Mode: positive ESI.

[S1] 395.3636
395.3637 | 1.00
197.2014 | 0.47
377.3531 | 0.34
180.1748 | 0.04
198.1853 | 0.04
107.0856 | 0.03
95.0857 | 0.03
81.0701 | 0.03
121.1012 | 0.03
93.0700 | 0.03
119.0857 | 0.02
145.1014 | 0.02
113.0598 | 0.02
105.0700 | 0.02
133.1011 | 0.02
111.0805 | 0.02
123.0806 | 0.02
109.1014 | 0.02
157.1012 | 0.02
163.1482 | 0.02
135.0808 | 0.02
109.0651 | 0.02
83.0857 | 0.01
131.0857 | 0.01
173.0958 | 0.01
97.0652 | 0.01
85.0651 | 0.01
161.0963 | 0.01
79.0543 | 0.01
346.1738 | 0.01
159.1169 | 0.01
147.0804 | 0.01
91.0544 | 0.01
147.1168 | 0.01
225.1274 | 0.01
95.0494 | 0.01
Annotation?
Ion formula probably C24H47N2O2+. Observed at 9.9 min.
Annotated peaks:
  m/z 81.0701 C6H9+
  m/z 93.0700 C7H9+
  m/z 95.0857 C7H11+
  m/z 107.0856 C8H11+
  m/z 121.1012 C9H13+
  m/z 180.1748 C12H22N+
  m/z 197.2014 C12H25N2+
  m/z 198.1853 C12H24NO+
  m/z 377.3531 C24H45N2O+ (loss of H2O)
  m/z 395.3637 C24H47N2O2+ (precursor)

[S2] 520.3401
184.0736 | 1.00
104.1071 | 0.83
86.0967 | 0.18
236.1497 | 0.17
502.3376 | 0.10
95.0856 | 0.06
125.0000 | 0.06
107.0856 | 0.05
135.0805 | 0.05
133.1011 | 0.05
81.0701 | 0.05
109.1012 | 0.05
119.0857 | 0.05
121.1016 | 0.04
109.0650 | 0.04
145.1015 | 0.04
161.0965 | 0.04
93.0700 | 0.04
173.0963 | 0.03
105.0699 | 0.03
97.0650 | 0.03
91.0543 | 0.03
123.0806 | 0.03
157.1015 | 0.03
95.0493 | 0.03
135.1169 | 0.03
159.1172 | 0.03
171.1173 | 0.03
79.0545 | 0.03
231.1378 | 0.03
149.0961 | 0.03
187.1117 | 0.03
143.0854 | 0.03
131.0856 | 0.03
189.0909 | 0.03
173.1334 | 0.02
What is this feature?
LPC 18:2, C26H50NO7P, [M+H]+; lysophosphatidylcholine by its class-specific fragments. Observed at 9.9 min.
Annotated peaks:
  m/z 81.0701 C6H9+
  m/z 86.0967 C5H12N+
  m/z 95.0856 C7H11+
  m/z 104.1071 C5H14NO+
  m/z 107.0856 C8H11+
  m/z 109.0650 C7H9O+
  m/z 109.1012 C8H13+
  m/z 119.0857 C9H11+
  m/z 121.1016 C9H13+
  m/z 125.0000 C2H6O4P+
  m/z 133.1011 C10H13+
  m/z 135.0805 C9H11O+
  m/z 145.1015 C11H13+
  m/z 184.0736 C5H15NO4P+

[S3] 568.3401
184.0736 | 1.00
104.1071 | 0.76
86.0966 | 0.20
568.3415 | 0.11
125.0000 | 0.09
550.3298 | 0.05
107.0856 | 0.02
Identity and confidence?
LPC 22:6, C30H50NO7P, [M+H]+; lysophosphatidylcholine by its class-specific fragments. Observed at 9.9 min.
Annotated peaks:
  m/z 86.0966 C5H12N+
  m/z 104.1071 C5H14NO+
  m/z 125.0000 C2H6O4P+
  m/z 184.0736 C5H15NO4P+
  m/z 550.3298 C30H49NO6P+ (loss of H2O)
  m/z 568.3415 C30H51NO7P+ (precursor)

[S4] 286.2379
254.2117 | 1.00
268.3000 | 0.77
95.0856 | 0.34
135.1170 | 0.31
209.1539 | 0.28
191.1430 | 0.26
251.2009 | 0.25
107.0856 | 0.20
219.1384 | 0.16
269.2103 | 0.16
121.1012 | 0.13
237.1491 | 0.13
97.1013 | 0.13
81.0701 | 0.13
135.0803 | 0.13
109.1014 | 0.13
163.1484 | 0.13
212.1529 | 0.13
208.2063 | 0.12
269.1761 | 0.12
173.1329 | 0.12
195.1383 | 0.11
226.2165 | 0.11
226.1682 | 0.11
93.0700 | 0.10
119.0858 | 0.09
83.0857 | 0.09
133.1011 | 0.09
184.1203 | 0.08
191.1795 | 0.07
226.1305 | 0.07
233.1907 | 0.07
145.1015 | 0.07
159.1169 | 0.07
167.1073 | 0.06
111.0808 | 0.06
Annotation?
Ion formula C16H32NO3+; adduct and structure open. Observed at 9.9 min.
Annotated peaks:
  m/z 81.0701 C6H9+
  m/z 83.0857 C6H11+
  m/z 93.0700 C7H9+
  m/z 95.0856 C7H11+
  m/z 97.1013 C7H13+
  m/z 107.0856 C8H11+
  m/z 109.1014 C8H13+
  m/z 111.0808 C7H11O+
  m/z 119.0858 C9H11+
  m/z 121.1012 C9H13+
  m/z 133.1011 C10H13+
  m/z 135.0803 C9H11O+
  m/z 135.1170 C10H15+
  m/z 145.1015 C11H13+
  m/z 173.1329 C13H17+
  m/z 191.1430 C13H19O+ (loss of C3H13NO2)
  m/z 191.1795 C14H23+ (loss of C2H9NO3)
  m/z 208.2063 C14H26N+ (loss of C2H6O3)
  m/z 209.1539 C13H21O2+ (loss of C3H11NO)
  m/z 226.2165 C14H28NO+ (loss of C2H4O2)
  m/z 233.1907 C16H25O+ (loss of 2 H2O + NH3)
  m/z 251.2009 C16H27O2+ (loss of H2O + NH3)
  m/z 254.2117 C15H28NO2+ (loss of CH4O)

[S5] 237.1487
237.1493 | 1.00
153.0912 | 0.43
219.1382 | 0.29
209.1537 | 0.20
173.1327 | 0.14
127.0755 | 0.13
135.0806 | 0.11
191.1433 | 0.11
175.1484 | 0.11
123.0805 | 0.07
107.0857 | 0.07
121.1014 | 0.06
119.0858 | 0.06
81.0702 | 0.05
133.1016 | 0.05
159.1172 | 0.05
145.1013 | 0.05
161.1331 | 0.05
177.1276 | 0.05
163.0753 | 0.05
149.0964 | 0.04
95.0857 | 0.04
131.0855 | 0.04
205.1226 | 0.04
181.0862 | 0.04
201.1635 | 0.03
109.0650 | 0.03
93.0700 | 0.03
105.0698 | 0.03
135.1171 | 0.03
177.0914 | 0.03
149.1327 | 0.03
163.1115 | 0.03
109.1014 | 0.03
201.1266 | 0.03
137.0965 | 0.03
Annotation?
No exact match. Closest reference: Terrecyclic Acid, C=C1C(=O)CC2C3CCC(C(=O)O)C12CC3(C)C ([M+H]+ 249.1485), shifted by -12.0000 (-C). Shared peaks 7, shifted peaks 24. Ion C14H21O3+, neutral C14H20O3. The formula is firmer than the structure. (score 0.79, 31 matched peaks). Observed at 9.9 min.
Annotated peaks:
  m/z 81.0702 C6H9+
  m/z 93.0700 C7H9+
  m/z 95.0857 C7H11+
  m/z 105.0698 C8H9+
  m/z 107.0857 C8H11+
  m/z 109.0650 C7H9O+
  m/z 109.1014 C8H13+
  m/z 119.0858 C9H11+
  m/z 121.1014 C9H13+
  m/z 123.0805 C8H11O+
  m/z 131.0855 C10H11+
  m/z 133.1016 C10H13+
  m/z 135.0806 C9H11O+
  m/z 135.1171 C10H15+
  m/z 145.1013 C11H13+ (loss of C3H8O3)
  m/z 149.0964 C10H13O+ (loss of C4H8O2)
  m/z 149.1327 C11H17+ (loss of C3H4O3)
  m/z 153.0912 C9H13O2+ (loss of C5H8O)
  m/z 159.1172 C12H15+ (loss of C2H6O3)
  m/z 161.1331 C12H17+ (loss of C2H4O3)
  m/z 163.0753 C10H11O2+ (loss of C4H10O)
  m/z 163.1115 C11H15O+ (loss of C3H6O2)
  m/z 173.1327 C13H17+ (loss of CH2O2 + H2O)
  m/z 175.1484 C13H19+ (loss of CH2O3)
  m/z 177.0914 C11H13O2+ (loss of C3H8O)
  m/z 177.1276 C12H17O+ (loss of C2H4O2)
  m/z 181.0862 C10H13O3+ (loss of C4H8)
  m/z 191.1433 C13H19O+ (loss of CH2O2)
  m/z 209.1537 C13H21O2+ (loss of CO)
  m/z 219.1382 C14H19O2+ (loss of H2O)
  m/z 237.1493 C14H21O3+ (precursor)

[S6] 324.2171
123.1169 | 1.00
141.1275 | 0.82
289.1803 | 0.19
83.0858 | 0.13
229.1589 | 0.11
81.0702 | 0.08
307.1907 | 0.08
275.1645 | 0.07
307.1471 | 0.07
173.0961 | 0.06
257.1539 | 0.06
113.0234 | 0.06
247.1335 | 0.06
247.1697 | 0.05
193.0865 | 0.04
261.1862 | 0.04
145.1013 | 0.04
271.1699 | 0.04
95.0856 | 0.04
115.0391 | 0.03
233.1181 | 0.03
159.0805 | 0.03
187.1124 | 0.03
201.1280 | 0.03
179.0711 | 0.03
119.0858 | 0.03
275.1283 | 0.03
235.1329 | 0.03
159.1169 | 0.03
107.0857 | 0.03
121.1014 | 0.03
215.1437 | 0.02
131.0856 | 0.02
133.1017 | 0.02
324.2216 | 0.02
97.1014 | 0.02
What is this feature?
Ion formula C18H30NO4+; adduct and structure open. Class: Benzene and substituted derivatives. Observed at 9.9 min.
Annotated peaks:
  m/z 81.0702 C6H9+
  m/z 83.0858 C6H11+
  m/z 113.0234 C5H5O3+
  m/z 123.1169 C9H15+
  m/z 141.1275 C9H17O+
  m/z 173.0961 C12H13O+
  m/z 229.1589 C16H21O+ (loss of C2H9NO3)
  m/z 247.1335 C15H19O3+ (loss of C3H11NO)
  m/z 247.1697 C16H23O2+ (loss of C2H7NO2)
  m/z 257.1539 C17H21O2+ (loss of CH9NO2)
  m/z 275.1645 C17H23O3+ (loss of CH7NO)
  m/z 289.1803 C18H25O3+ (loss of H2O + NH3)
  m/z 307.1907 C18H27O4+ (loss of NH3)

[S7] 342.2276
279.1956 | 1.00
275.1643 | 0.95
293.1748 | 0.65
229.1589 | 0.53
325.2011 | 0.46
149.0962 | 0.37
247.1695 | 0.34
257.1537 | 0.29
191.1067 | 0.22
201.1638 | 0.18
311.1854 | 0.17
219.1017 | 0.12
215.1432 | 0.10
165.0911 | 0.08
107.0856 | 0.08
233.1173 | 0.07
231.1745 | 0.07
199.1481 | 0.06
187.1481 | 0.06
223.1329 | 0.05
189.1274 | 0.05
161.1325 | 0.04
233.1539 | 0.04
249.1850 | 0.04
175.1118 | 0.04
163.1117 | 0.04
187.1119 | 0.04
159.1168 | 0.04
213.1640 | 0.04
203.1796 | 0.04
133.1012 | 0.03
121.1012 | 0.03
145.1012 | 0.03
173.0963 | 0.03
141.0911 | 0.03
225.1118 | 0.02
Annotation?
C18H32NO5+; most likely C18H28O5 as [M+NH4]+. No structure assigned. Observed at 9.9 min.
Annotated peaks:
  m/z 107.0856 C8H11+
  m/z 149.0962 C10H13O+
  m/z 161.1325 C12H17+
  m/z 165.0911 C10H13O2+
  m/z 175.1118 C12H15O+
  m/z 187.1481 C14H19+
  m/z 199.1481 C15H19+
  m/z 201.1638 C15H21+
  m/z 215.1432 C15H19O+
  m/z 223.1329 C13H19O3+
  m/z 229.1589 C16H21O+
  m/z 231.1745 C16H23O+
  m/z 233.1539 C15H21O2+
  m/z 247.1695 C16H23O2+ (loss of C2H9NO3)
  m/z 249.1850 C16H25O2+ (loss of C2H7NO3)
  m/z 257.1537 C17H21O2+ (loss of CH11NO3)
  m/z 275.1643 C17H23O3+ (loss of CH9NO2)
  m/z 279.1956 C17H27O3+ (loss of CH5NO2)
  m/z 293.1748 C17H25O4+ (loss of CH7NO)
  m/z 311.1854 C17H27O5+ (loss of CH5N)
  m/z 325.2011 C18H29O5+ (loss of NH3)

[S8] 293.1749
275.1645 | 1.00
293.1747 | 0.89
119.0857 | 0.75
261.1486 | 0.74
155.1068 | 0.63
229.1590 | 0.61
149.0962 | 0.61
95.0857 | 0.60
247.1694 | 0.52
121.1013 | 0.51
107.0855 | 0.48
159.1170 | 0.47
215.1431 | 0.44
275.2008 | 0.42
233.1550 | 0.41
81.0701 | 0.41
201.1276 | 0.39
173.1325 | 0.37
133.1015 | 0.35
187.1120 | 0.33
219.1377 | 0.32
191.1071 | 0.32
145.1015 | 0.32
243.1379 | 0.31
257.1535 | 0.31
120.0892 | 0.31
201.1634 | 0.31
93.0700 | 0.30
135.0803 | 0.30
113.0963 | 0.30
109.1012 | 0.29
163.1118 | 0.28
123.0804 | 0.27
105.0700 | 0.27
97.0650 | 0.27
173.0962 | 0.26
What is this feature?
Ion formula C17H25O4+; adduct and structure open. Observed at 9.9 min.
Annotated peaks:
  m/z 81.0701 C6H9+
  m/z 93.0700 C7H9+
  m/z 95.0857 C7H11+
  m/z 97.0650 C6H9O+
  m/z 105.0700 C8H9+
  m/z 107.0855 C8H11+
  m/z 109.1012 C8H13+
  m/z 113.0963 C7H13O+
  m/z 119.0857 C9H11+
  m/z 121.1013 C9H13+
  m/z 123.0804 C8H11O+
  m/z 133.1015 C10H13+
  m/z 135.0803 C9H11O+
  m/z 145.1015 C11H13+
  m/z 149.0962 C10H13O+
  m/z 155.1068 C9H15O2+
  m/z 159.1170 C12H15+
  m/z 163.1118 C11H15O+
  m/z 173.0962 C12H13O+
  m/z 173.1325 C13H17+
  m/z 187.1120 C13H15O+
  m/z 191.1071 C12H15O2+
  m/z 201.1276 C14H17O+ (loss of C3H8O3)
  m/z 201.1634 C15H21+ (loss of C2H4O4)
  m/z 215.1431 C15H19O+ (loss of C2H6O3)
  m/z 219.1377 C14H19O2+ (loss of C3H6O2)
  m/z 229.1590 C16H21O+ (loss of CH2O2 + H2O)
  m/z 243.1379 C16H19O2+ (loss of CH6O2)
  m/z 247.1694 C16H23O2+ (loss of CH2O2)
  m/z 257.1535 C17H21O2+ (loss of 2 H2O)
  m/z 261.1486 C16H21O3+ (loss of CH4O)
  m/z 275.1645 C17H23O3+ (loss of H2O)
  m/z 293.1747 C17H25O4+ (precursor)

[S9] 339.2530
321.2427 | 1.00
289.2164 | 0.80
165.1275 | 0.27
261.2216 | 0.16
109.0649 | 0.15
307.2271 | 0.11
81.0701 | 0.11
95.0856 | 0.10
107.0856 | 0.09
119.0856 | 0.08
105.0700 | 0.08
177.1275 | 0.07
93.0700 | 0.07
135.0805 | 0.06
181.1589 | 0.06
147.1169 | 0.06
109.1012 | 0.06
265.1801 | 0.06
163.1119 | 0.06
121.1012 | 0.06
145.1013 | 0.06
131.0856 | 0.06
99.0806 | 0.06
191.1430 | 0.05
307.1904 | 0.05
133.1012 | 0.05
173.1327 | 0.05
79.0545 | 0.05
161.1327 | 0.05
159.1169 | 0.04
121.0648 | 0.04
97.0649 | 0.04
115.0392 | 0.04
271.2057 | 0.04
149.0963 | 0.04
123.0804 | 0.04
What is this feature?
C20H35O4+; most likely C20H34O4 as [M+H]+. No structure assigned. Observed at 9.9 min.
Annotated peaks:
  m/z 79.0545 C6H7+
  m/z 81.0701 C6H9+
  m/z 93.0700 C7H9+
  m/z 95.0856 C7H11+
  m/z 97.0649 C6H9O+
  m/z 99.0806 C6H11O+
  m/z 105.0700 C8H9+
  m/z 107.0856 C8H11+
  m/z 109.0649 C7H9O+
  m/z 109.1012 C8H13+
  m/z 119.0856 C9H11+
  m/z 121.0648 C8H9O+
  m/z 121.1012 C9H13+
  m/z 131.0856 C10H11+
  m/z 133.1012 C10H13+
  m/z 135.0805 C9H11O+
  m/z 145.1013 C11H13+
  m/z 147.1169 C11H15+
  m/z 159.1169 C12H15+
  m/z 161.1327 C12H17+
  m/z 163.1119 C11H15O+
  m/z 165.1275 C11H17O+
  m/z 173.1327 C13H17+
  m/z 177.1275 C12H17O+
  m/z 181.1589 C12H21O+
  m/z 191.1430 C13H19O+
  m/z 261.2216 C18H29O+ (loss of C2H6O3)
  m/z 265.1801 C16H25O3+ (loss of C4H10O)
  m/z 289.2164 C19H29O2+ (loss of CH6O2)
  m/z 307.2271 C19H31O3+ (loss of CH4O)
  m/z 321.2427 C20H33O3+ (loss of H2O)

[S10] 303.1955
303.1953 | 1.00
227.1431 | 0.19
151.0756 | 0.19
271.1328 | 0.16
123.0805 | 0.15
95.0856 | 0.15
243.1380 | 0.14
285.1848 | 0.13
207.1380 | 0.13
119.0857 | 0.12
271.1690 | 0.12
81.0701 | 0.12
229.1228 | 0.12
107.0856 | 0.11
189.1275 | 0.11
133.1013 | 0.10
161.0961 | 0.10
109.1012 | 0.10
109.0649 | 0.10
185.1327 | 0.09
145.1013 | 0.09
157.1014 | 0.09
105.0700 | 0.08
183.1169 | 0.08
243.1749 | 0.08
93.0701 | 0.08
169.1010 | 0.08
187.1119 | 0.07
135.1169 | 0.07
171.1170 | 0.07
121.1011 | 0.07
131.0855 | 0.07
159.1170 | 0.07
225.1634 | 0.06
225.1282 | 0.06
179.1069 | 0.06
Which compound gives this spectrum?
Ion formula C19H27O3+; adduct and structure open. Observed at 10.0 min.
Annotated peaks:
  m/z 81.0701 C6H9+
  m/z 93.0701 C7H9+
  m/z 95.0856 C7H11+
  m/z 105.0700 C8H9+
  m/z 107.0856 C8H11+
  m/z 109.0649 C7H9O+
  m/z 109.1012 C8H13+
  m/z 119.0857 C9H11+
  m/z 121.1011 C9H13+
  m/z 123.0805 C8H11O+
  m/z 131.0855 C10H11+
  m/z 133.1013 C10H13+
  m/z 135.1169 C10H15+
  m/z 145.1013 C11H13+
  m/z 151.0756 C9H11O2+
  m/z 157.1014 C12H13+
  m/z 159.1170 C12H15+
  m/z 161.0961 C11H13O+
  m/z 169.1010 C13H13+
  m/z 171.1170 C13H15+
  m/z 179.1069 C11H15O2+
  m/z 183.1169 C14H15+
  m/z 185.1327 C14H17+
  m/z 187.1119 C13H15O+
  m/z 189.1275 C13H17O+
  m/z 207.1380 C13H19O2+ (loss of C6H8O)
  m/z 225.1282 C16H17O+ (loss of C3H10O2)
  m/z 225.1634 C17H21+ (loss of C2H6O3)
  m/z 227.1431 C16H19O+ (loss of C3H8O2)
  m/z 229.1228 C15H17O2+ (loss of C4H10O)
  m/z 243.1380 C16H19O2+ (loss of C3H8O)
  m/z 243.1749 C17H23O+ (loss of C2H4O2)
  m/z 271.1690 C18H23O2+ (loss of CH4O)
  m/z 285.1848 C19H25O2+ (loss of H2O)
  m/z 303.1953 C19H27O3+ (precursor)

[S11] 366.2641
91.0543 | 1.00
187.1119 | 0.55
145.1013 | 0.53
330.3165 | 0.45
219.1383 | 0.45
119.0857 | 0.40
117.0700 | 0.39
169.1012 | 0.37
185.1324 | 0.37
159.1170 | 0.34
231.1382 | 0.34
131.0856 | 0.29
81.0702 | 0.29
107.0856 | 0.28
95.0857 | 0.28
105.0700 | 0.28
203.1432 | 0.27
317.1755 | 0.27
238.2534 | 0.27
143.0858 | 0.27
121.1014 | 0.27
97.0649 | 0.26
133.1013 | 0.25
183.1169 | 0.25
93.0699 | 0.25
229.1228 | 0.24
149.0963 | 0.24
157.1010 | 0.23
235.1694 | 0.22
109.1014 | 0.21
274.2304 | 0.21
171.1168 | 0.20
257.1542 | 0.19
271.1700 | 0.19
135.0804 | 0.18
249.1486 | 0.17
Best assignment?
Ion formula C21H36NO4+; adduct and structure open. Observed at 10.0 min.
Annotated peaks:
  m/z 81.0702 C6H9+
  m/z 91.0543 C7H7+
  m/z 93.0699 C7H9+
  m/z 95.0857 C7H11+
  m/z 97.0649 C6H9O+
  m/z 105.0700 C8H9+
  m/z 107.0856 C8H11+
  m/z 109.1014 C8H13+
  m/z 117.0700 C9H9+
  m/z 119.0857 C9H11+
  m/z 121.1014 C9H13+
  m/z 131.0856 C10H11+
  m/z 133.1013 C10H13+
  m/z 135.0804 C9H11O+
  m/z 143.0858 C11H11+
  m/z 145.1013 C11H13+
  m/z 149.0963 C10H13O+
  m/z 157.1010 C12H13+
  m/z 159.1170 C12H15+
  m/z 169.1012 C13H13+
  m/z 171.1168 C13H15+
  m/z 183.1169 C14H15+
  m/z 185.1324 C14H17+
  m/z 187.1119 C13H15O+
  m/z 203.1432 C14H19O+
  m/z 219.1383 C14H19O2+
  m/z 235.1694 C15H23O2+
  m/z 238.2534 C16H32N+
  m/z 249.1486 C15H21O3+
  m/z 271.1700 C18H23O2+ (loss of C3H13NO2)
  m/z 274.2304 C19H30O+•

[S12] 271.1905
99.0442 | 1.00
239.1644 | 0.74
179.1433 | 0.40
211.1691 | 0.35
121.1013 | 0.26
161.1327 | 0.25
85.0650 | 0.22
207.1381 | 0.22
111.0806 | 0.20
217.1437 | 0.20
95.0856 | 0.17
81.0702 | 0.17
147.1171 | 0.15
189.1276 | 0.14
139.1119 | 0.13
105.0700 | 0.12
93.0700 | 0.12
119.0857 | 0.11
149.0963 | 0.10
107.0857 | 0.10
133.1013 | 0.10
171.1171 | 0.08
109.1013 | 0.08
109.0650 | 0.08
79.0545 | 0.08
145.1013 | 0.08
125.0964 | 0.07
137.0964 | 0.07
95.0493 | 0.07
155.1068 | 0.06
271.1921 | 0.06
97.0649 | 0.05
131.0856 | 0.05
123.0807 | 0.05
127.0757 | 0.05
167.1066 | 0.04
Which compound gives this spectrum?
C15H27O4+; most likely C15H26O4 as [M+H]+. No structure assigned. Observed at 10.0 min.
Annotated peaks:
  m/z 79.0545 C6H7+
  m/z 81.0702 C6H9+
  m/z 85.0650 C5H9O+
  m/z 93.0700 C7H9+
  m/z 95.0493 C6H7O+
  m/z 95.0856 C7H11+
  m/z 97.0649 C6H9O+
  m/z 99.0442 C5H7O2+
  m/z 105.0700 C8H9+
  m/z 107.0857 C8H11+
  m/z 109.0650 C7H9O+
  m/z 109.1013 C8H13+
  m/z 111.0806 C7H11O+
  m/z 119.0857 C9H11+
  m/z 121.1013 C9H13+
  m/z 123.0807 C8H11O+
  m/z 125.0964 C8H13O+
  m/z 127.0757 C7H11O2+
  m/z 131.0856 C10H11+
  m/z 133.1013 C10H13+
  m/z 137.0964 C9H13O+
  m/z 139.1119 C9H15O+
  m/z 145.1013 C11H13+
  m/z 147.1171 C11H15+
  m/z 149.0963 C10H13O+
  m/z 155.1068 C9H15O2+
  m/z 161.1327 C12H17+
  m/z 167.1066 C10H15O2+
  m/z 171.1171 C13H15+
  m/z 179.1433 C12H19O+ (loss of C3H8O3)
  m/z 189.1276 C13H17O+ (loss of C2H10O3)
  m/z 207.1381 C13H19O2+ (loss of C2H8O2)
  m/z 211.1691 C13H23O2+ (loss of C2H4O2)
  m/z 217.1437 C11H21O4+ (loss of C4H6)
  m/z 239.1644 C14H23O3+ (loss of CH4O)
  m/z 271.1921 C15H27O4+ (precursor)

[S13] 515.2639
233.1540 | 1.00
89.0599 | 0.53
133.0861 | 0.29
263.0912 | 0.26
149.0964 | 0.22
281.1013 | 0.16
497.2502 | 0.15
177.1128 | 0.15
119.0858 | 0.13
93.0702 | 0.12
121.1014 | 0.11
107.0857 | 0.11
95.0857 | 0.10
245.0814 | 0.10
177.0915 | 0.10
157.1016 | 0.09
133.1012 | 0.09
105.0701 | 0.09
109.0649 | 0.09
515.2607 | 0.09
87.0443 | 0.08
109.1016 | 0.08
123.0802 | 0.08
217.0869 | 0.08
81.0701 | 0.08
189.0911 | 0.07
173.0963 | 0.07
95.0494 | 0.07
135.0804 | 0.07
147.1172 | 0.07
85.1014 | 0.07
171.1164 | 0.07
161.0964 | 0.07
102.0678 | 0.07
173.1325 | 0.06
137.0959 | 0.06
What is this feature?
Ion formula probably C29H39O8+. Observed at 10.0 min.
Annotated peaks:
  m/z 81.0701 C6H9+
  m/z 85.1014 C6H13+
  m/z 87.0443 C4H7O2+
  m/z 93.0702 C7H9+
  m/z 95.0494 C6H7O+
  m/z 95.0857 C7H11+
  m/z 105.0701 C8H9+
  m/z 107.0857 C8H11+
  m/z 109.0649 C7H9O+
  m/z 109.1016 C8H13+
  m/z 119.0858 C9H11+
  m/z 121.1014 C9H13+
  m/z 123.0802 C8H11O+
  m/z 133.1012 C10H13+
  m/z 135.0804 C9H11O+
  m/z 137.0959 C9H13O+
  m/z 147.1172 C11H15+
  m/z 149.0964 C10H13O+
  m/z 157.1016 C12H13+
  m/z 161.0964 C11H13O+
  m/z 171.1164 C13H15+
  m/z 173.0963 C12H13O+
  m/z 173.1325 C13H17+
  m/z 177.0915 C11H13O2+
  m/z 189.0911 C12H13O2+
  m/z 217.0869 C13H13O3+
  m/z 233.1540 C15H21O2+
  m/z 245.0814 C14H13O4+
  m/z 263.0912 C14H15O5+
  m/z 281.1013 C14H17O6+
  m/z 515.2607 C29H39O8+ (precursor)

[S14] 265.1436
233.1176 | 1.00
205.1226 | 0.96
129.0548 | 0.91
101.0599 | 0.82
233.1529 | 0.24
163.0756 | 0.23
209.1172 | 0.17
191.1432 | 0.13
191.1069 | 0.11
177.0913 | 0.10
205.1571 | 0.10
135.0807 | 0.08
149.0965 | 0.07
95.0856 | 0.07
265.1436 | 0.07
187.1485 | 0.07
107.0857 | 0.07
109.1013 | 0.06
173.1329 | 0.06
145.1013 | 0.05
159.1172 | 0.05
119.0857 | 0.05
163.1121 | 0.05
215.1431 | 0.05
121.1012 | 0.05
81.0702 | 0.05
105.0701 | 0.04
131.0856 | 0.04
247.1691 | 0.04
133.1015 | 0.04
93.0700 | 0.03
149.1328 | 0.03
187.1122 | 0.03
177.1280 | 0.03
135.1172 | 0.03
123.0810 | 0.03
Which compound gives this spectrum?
C15H21O4+; most likely C15H20O4 as [M+H]+. No structure assigned. Observed at 10.0 min.
Annotated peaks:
  m/z 81.0702 C6H9+
  m/z 95.0856 C7H11+
  m/z 101.0599 C5H9O2+
  m/z 105.0701 C8H9+
  m/z 107.0857 C8H11+
  m/z 109.1013 C8H13+
  m/z 119.0857 C9H11+
  m/z 121.1012 C9H13+
  m/z 129.0548 C6H9O3+
  m/z 131.0856 C10H11+
  m/z 135.0807 C9H11O+
  m/z 145.1013 C11H13+
  m/z 149.0965 C10H13O+
  m/z 159.1172 C12H15+
  m/z 163.0756 C10H11O2+
  m/z 163.1121 C11H15O+
  m/z 173.1329 C13H17+ (loss of C2H4O4)
  m/z 177.0913 C11H13O2+ (loss of C4H8O2)
  m/z 187.1485 C14H19+ (loss of CH2O4)
  m/z 191.1069 C12H15O2+ (loss of C3H6O2)
  m/z 191.1432 C13H19O+ (loss of C2H2O3)
  m/z 205.1226 C13H17O2+ (loss of C2H4O2)
  m/z 209.1172 C12H17O3+ (loss of C3H4O)
  m/z 233.1176 C14H17O3+ (loss of CH4O)
  m/z 265.1436 C15H21O4+ (precursor)

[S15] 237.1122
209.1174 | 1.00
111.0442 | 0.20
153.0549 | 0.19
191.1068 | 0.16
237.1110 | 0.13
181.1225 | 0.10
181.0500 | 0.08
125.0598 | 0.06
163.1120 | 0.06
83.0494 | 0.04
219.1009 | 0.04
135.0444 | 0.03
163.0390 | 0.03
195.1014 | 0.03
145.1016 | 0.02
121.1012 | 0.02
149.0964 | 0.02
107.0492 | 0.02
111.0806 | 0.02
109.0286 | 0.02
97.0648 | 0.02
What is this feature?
Ion formula C13H17O4+; adduct and structure open. Observed at 10.0 min.
Annotated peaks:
  m/z 83.0494 C5H7O+
  m/z 111.0442 C6H7O2+
  m/z 125.0598 C7H9O2+
  m/z 153.0549 C8H9O3+ (loss of C5H8O)
  m/z 163.1120 C11H15O+ (loss of C2H2O3)
  m/z 181.0500 C9H9O4+ (loss of C4H8)
  m/z 181.1225 C11H17O2+ (loss of C2O2)
  m/z 191.1068 C12H15O2+ (loss of CH2O2)
  m/z 209.1174 C12H17O3+ (loss of CO)
  m/z 237.1110 C13H17O4+ (precursor)

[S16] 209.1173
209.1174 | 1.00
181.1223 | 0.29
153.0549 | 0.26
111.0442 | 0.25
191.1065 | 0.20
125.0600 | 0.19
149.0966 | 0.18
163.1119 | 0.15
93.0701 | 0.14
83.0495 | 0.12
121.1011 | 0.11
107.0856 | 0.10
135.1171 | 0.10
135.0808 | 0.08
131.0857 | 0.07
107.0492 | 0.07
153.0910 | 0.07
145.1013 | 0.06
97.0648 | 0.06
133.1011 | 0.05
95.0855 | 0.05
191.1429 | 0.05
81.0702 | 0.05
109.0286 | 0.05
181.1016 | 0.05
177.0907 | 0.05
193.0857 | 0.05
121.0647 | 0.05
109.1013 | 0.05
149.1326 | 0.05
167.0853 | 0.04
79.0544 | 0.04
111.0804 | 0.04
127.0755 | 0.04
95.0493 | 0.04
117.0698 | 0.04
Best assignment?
Ion formula C12H17O3+; adduct and structure open. Observed at 10.0 min.
Annotated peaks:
  m/z 79.0544 C6H7+
  m/z 81.0702 C6H9+
  m/z 83.0495 C5H7O+
  m/z 93.0701 C7H9+
  m/z 95.0493 C6H7O+
  m/z 95.0855 C7H11+
  m/z 97.0648 C6H9O+
  m/z 107.0492 C7H7O+
  m/z 107.0856 C8H11+
  m/z 109.0286 C6H5O2+
  m/z 109.1013 C8H13+
  m/z 111.0442 C6H7O2+ (loss of C6H10O)
  m/z 111.0804 C7H11O+ (loss of C5H6O2)
  m/z 117.0698 C9H9+ (loss of C3H8O3)
  m/z 121.0647 C8H9O+ (loss of C4H8O2)
  m/z 121.1011 C9H13+ (loss of C3H4O3)
  m/z 125.0600 C7H9O2+ (loss of C5H8O)
  m/z 127.0755 C7H11O2+ (loss of C5H6O)
  m/z 131.0857 C10H11+ (loss of C2H6O3)
  m/z 133.1011 C10H13+ (loss of C2H4O3)
  m/z 135.0808 C9H11O+ (loss of C3H6O2)
  m/z 135.1171 C10H15+ (loss of C2H2O3)
  m/z 145.1013 C11H13+ (loss of CH2O2 + H2O)
  m/z 149.0966 C10H13O+ (loss of C2H4O2)
  m/z 153.0549 C8H9O3+ (loss of C4H8)
  m/z 153.0910 C9H13O2+ (loss of C3H4O)
  m/z 163.1119 C11H15O+ (loss of CH2O2)
  m/z 177.0907 C11H13O2+ (loss of CH4O)
  m/z 181.1223 C11H17O2+ (loss of CO)
  m/z 191.1065 C12H15O2+ (loss of H2O)
  m/z 193.0857 C11H13O3+ (loss of CH4)
  m/z 209.1174 C12H17O3+ (precursor)

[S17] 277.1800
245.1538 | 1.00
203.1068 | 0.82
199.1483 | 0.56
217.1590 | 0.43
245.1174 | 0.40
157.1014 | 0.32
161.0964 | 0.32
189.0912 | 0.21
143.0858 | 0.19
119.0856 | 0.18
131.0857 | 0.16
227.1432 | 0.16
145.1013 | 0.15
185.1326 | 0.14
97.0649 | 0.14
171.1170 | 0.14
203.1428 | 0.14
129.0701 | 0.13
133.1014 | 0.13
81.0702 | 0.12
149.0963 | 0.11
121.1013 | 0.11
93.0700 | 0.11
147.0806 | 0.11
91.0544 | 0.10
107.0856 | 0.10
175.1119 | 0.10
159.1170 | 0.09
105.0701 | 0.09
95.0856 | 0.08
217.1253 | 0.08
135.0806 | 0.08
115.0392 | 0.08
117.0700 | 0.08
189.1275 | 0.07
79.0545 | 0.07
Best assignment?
Ion formula C17H25O3+; adduct and structure open. Observed at 10.0 min.
Annotated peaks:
  m/z 79.0545 C6H7+
  m/z 81.0702 C6H9+
  m/z 91.0544 C7H7+
  m/z 93.0700 C7H9+
  m/z 95.0856 C7H11+
  m/z 97.0649 C6H9O+
  m/z 105.0701 C8H9+
  m/z 107.0856 C8H11+
  m/z 115.0392 C5H7O3+
  m/z 117.0700 C9H9+
  m/z 119.0856 C9H11+
  m/z 121.1013 C9H13+
  m/z 129.0701 C10H9+
  m/z 131.0857 C10H11+
  m/z 133.1014 C10H13+
  m/z 135.0806 C9H11O+
  m/z 143.0858 C11H11+
  m/z 145.1013 C11H13+
  m/z 147.0806 C10H11O+
  m/z 149.0963 C10H13O+
  m/z 157.1014 C12H13+
  m/z 159.1170 C12H15+
  m/z 161.0964 C11H13O+
  m/z 171.1170 C13H15+
  m/z 175.1119 C12H15O+
  m/z 185.1326 C14H17+ (loss of C3H8O3)
  m/z 189.0912 C12H13O2+ (loss of C5H12O)
  m/z 189.1275 C13H17O+ (loss of C4H8O2)
  m/z 199.1483 C15H19+ (loss of C2H6O3)
  m/z 203.1068 C13H15O2+ (loss of C4H10O)
  m/z 203.1428 C14H19O+ (loss of C3H6O2)
  m/z 217.1590 C15H21O+ (loss of C2H4O2)
  m/z 227.1432 C16H19O+ (loss of CH6O2)
  m/z 245.1538 C16H21O2+ (loss of CH4O)

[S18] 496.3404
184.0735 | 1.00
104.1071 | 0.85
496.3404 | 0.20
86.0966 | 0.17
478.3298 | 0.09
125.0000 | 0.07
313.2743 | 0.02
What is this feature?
Level 3: LPC 16:0 | C24H50NO7P | [M+H]+. Observed at 10.1 min.
Annotated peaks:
  m/z 86.0966 C5H12N+
  m/z 104.1071 C5H14NO+
  m/z 125.0000 C2H6O4P+
  m/z 184.0735 C5H15NO4P+
  m/z 478.3298 C24H49NO6P+ (loss of H2O)
  m/z 496.3404 C24H51NO7P+ (precursor)

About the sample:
Source given for the study: Ocean Environmental Samples
MS platform: Q Exactive
Method: Q Exactive LC-MS
Project: 220420 PlumesBlooms EnvMetabOrbi
Keywords: Ocean
